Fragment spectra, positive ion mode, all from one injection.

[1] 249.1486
strong (>30%): 231.1380 [C15H19O2+ (loss of H2O)] 149.0962 [C10H13O+ (loss of C5H8O2)] 249.1482 [C15H21O3+ precursor] 107.0856 [C8H11+ (loss of C7H10O3)] 189.1274 [C13H17O+ (loss of C2H4O2)] 109.0648 [C7H9O+ (loss of C8H12O2)] 213.1278 [C15H17O+ (loss of 2 H2O)] 99.0441 [C5H7O2+ (loss of C10H14O)] 131.0856 [C10H11+ (loss of C5H10O3)]
medium (5-30%): 173.0957 [C12H13O+ (loss of C3H8O2)] 145.1010 [C11H13+ (loss of C4H8O3)] 171.1170 [C13H15+ (loss of C2H6O3)] 191.1067 [C12H15O2+ (loss of C3H6O)] 121.1012 [C9H13+ (loss of C6H8O3)] 203.1430 [C14H19O+ (loss of CH2O2)] 95.0492 [C6H7O+ (loss of C9H14O2)] 161.0961 [C11H13O+ (loss of C4H8O2)] 93.0699 [C7H9+ (loss of C8H12O3)]
Assignment: Composition C15H21O3+; not identified further. (p = 1.00). Observed at 5.5 min.

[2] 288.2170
strong (>30%): 125.0962 [C8H13O+ (loss of C7H17NO3)] 143.1068 [C8H15O2+ (loss of C7H15NO2)] 235.1694 [C15H23O2+ (loss of 2 H2O + NH3)] 105.0699 [C8H9+ (loss of C7H21NO4)] 253.1799 [C15H25O3+ (loss of H2O + NH3)] 107.0856 [C8H11+ (loss of C7H19NO4)] 127.0754 [C7H11O2+ (loss of C8H19NO2)] 121.1012 [C9H13+ (loss of C6H17NO4)] 159.1170 [C12H15+ (loss of C3H15NO4)] 99.0805 [C6H11O+ (loss of C9H19NO3)]
medium (5-30%): 163.1119 195.1380 [C12H19O2+ (loss of C3H11NO2)] 133.1013 [C10H13+ (loss of C5H17NO4)] 97.0648 [C6H9O+ (loss of C9H21NO3)] 109.1012 [C8H13+ (loss of C7H17NO4)] 109.0649 [C7H9O+ (loss of C8H21NO3)] 217.1590 [C15H21O+ (loss of H9NO3)] 177.1274 [C12H17O+ (loss of C3H13NO3)]
Assignment: Composition C15H30NO4+; not identified further. (p = 1.00). Observed at 5.5 min.

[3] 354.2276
strong (>30%): 166.1227 [C10H16NO+ (loss of C9H16O4)] 149.0962 [C10H13O+] 170.1176 [C9H16NO2+ (loss of C10H16O3)]
medium (5-30%): 148.1121 [C10H14N+] 167.1067 [C10H15O2+ (loss of C9H17NO3)] 85.0649 [C5H9O+] 107.0856 [C8H11+] 131.0856 [C10H11+] 188.1281 [C9H18NO3+ (loss of C10H14O2)] 336.2174 [C19H30NO4+ (loss of H2O)] 108.0808 [C7H10N+] 319.1541 121.1012 [C9H13+] 117.0911 [C6H13O2+] 109.0649 [C7H9O+] 125.0961 [C8H13O+] 337.1649 309.2275
Assignment: Composition C19H32NO5+; not identified further. (p = 0.98). Observed at 5.5 min.

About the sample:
Source given for the study: environmental samples
MS platform: Q Exactive
Study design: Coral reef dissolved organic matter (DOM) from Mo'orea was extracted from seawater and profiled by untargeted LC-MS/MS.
Setting: coral reef, Mo'orea
Method: Q Exactive LC-MS/MS, PPL extract
Material: seawater DOM (PPL extract)
Project: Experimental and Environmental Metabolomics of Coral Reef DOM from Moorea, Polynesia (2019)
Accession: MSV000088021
